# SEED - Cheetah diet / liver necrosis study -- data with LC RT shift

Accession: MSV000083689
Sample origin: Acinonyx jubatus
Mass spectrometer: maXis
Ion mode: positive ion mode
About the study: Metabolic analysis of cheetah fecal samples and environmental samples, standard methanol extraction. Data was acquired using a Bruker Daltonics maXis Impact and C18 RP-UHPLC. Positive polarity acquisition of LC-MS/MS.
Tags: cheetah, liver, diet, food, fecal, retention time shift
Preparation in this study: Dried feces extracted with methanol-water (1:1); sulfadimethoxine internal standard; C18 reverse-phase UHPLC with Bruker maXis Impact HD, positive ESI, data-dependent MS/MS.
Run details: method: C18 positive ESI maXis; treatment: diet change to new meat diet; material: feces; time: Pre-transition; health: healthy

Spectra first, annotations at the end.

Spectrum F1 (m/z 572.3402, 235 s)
72.0823; 46% | 86.0972; 42% C5H12N+ | 143.1181; 100% C7H15N2O+ | 171.1139; 91% C8H15N2O2+ | 172.0721; 35% C6H10N3O3+ | 181.0497; 15% C9H9O4+ | 189.1230; 36% C8H17N2O3+ | 214.1188; 33% C9H16N3O3+ | 223.1084; 30% C11H15N2O3+ | 240.1344; 28% C11H18N3O3+ | 268.1296; 26% C12H18N3O4+ | 269.1148; 32% C13H13N6O+ | 270.1805; 29% C11H22N6O2+• | 285.1564; 26% C12H21N4O4+ | 286.1400; 33% C12H20N3O5+ | 303.1668; 40% C12H23N4O5+ | 339.2026; 33% | 384.2250; 18% C17H30N5O5+.
Spectrum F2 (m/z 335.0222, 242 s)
120.0833; 3% | 124.0770; 4% | 136.0771; 6% | 137.0238; 3% | 153.0705; 3% | 164.0707; 17% | 182.0794; 3% | 199.0745; 8% | 202.1232; 4% | 227.0713; 5% C14H11O3+ | 237.0490; 2% | 255.0650; 100% C15H11O4+ | 256.0688; 14% | 257.0734; 4%.
Spectrum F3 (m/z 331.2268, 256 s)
105.0698; 21% C8H9+ | 107.0860; 23% C8H11+ | 109.1010; 20% C8H13+ | 131.0863; 23% C10H11+ | 133.1010; 21% C10H13+ | 143.0869; 22% | 145.1010; 26% C11H13+ | 147.1173; 32% C11H15+ | 157.1018; 37% C12H13+ | 159.1175; 43% C12H15+ | 161.0967; 49% C11H13O+ | 175.1118; 52% C12H15O+ | 189.1277; 23% C13H17O+ | 253.1953; 100% C19H25+ | 271.2063; 65% C19H27O+ | 295.2061; 20% | 313.2184; 21% | 331.2272; 39% C21H31O3+ (precursor).
Spectrum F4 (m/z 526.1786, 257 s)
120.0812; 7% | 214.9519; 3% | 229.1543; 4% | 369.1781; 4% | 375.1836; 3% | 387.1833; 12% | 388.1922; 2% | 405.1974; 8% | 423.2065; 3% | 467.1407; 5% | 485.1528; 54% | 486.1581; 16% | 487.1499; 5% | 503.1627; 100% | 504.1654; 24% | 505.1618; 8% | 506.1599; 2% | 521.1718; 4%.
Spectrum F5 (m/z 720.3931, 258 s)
70.0675; 9% | 86.0982; 11% | 143.1179; 9% C7H15N2O+ | 157.0978; 10% C7H13N2O2+ | 173.1274; 17% | 185.0916; 18% C8H13N2O3+ | 201.1238; 28% C9H17N2O3+ | 258.1451; 56% C11H20N3O4+ | 262.1183; 15% C13H16N3O3+ | 263.1391; 100% C14H19N2O3+ | 264.1411; 12% | 327.1664; 11% | 343.2329; 13% C14H29N7O3+• | 345.1767; 10% | 350.1712; 44% C17H24N3O5+ | 351.1751; 15% | 458.2597; 26% | 720.3887; 10% C34H54N7O10+ (precursor).
Spectrum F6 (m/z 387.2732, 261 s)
178.1206; 25% C9H17NNaO+ | 179.1242; 2% | 196.1313; 2% | 205.1312; 100% C10H18N2NaO+ | 206.1350; 11%.
Spectrum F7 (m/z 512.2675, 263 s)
119.0860; 4% | 126.0222; 14% C2H8NO3S+ | 183.1167; 4% | 199.1478; 7% C15H19+ | 208.0645; 6% C7H14NO4S+ | 209.1326; 100% C16H17+ | 210.1361; 19% | 227.1432; 14% C16H19O+ | 275.1796; 5% C21H23+ | 293.1903; 5% | 315.2108; 10% C24H27+ | 333.2210; 40% C24H29O+ | 334.2249; 10% | 351.2320; 25% C24H31O2+ | 352.2356; 7% | 458.2361; 6% C26H36NO4S+ | 476.2461; 17% C26H38NO5S+ | 477.2498; 5%.
Spectrum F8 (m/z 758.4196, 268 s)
143.1186; 43% C7H15N2O+ | 171.1131; 60% C8H15N2O2+ | 172.0715; 70% C6H10N3O3+ | 205.0978; 42% C11H13N2O2+ | 239.1763; 43% C13H23N2O2+ | 271.1404; 54% C11H19N4O4+ | 285.1556; 100% | 325.1505; 41% | 339.2015; 56% C15H31O8+ | 342.1776; 51% C14H24N5O5+ | 424.2191; 65% C19H30N5O6+ | 438.2346; 43% C20H32N5O6+ | 441.2460; 46% C19H33N6O6+ | 509.3084; 57% C24H41N6O6+ | 526.3365; 46% C24H44N7O6+ | 537.3023; 81% | 554.3301; 71% C25H44N7O7+ | 758.4189; 57% C36H56N9O9+ (precursor).

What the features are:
F1 (572.3402): Ion C25H46N7O8+, likely [M+H]+ of C25H45N7O8; structure open.
F2 (335.0222): Ion C15H11O7S+, likely [M+H]+ of C15H10O7S; structure open.
Possible structures for C15H10O7S [M+H]+ (probability): Daidzein 4'-sulfate, O=c1c(-c2ccc(OS(=O)(=O)O)cc2)coc2cc(O)ccc12, p=9%; [3-(4-hydroxyphenyl)-4-oxochromen-7-yl] hydrogen sulfate, O=c1c(-c2ccc(O)cc2)coc2cc(OS(=O)(=O)O)ccc12, p=5%; not listed, p=86%
F3 (331.2268): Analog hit: 7-hydroxy-1,4a-dimethyl-9-oxo-7-propan-2-yl-2,3,4,4b,5,6,10,10a-octahydrophenanthrene-1-carboxylic acid | CC(C)C1(O)C=C2C(=O)CC3C(C)(C(=O)O)CCCC3(C)C2CC1 | [M+H-H2O]+ | delta +14.0157 | +CH2. 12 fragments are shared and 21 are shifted. That gives C21H31O3+. The link is tentative.
F4 (526.1786): Unknown.
F5 (720.3931): Ion C34H54N7O10+, likely [M+H]+ of C34H53N7O10; structure open.
F6 (387.2732): The ion is C20H36N4NaO2+.
F7 (512.2675): The ion is C26H42NO7S+.
F8 (758.4196): Ion C36H56N9O9+, likely [M+H]+ of C36H55N9O9; structure open.
